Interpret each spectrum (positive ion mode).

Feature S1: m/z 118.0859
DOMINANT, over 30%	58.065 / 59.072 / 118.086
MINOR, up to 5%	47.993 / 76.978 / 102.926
Ion formula C5H12NO2+; adduct and structure open. Elutes at 0.1 min.
Peaks:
- m/z 118.086 precursor
- m/z 58.065 C3H8N+

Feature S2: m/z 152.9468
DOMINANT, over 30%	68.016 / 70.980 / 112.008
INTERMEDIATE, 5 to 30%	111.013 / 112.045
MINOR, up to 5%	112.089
No annotation. Elutes at 0.5 min.

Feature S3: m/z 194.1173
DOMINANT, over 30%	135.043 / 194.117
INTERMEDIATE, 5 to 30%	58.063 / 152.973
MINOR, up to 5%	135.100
Ion formula C11H16NO2+; adduct and structure open. Elutes at 0.5 min.
Peaks:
- m/z 194.117 precursor
- m/z 135.043 C8H7O2+

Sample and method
Species: Thapsia garganica
Preparation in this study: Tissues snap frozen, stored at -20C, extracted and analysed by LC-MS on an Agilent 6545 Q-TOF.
Study: Thapsia Chemical Defense
Tags: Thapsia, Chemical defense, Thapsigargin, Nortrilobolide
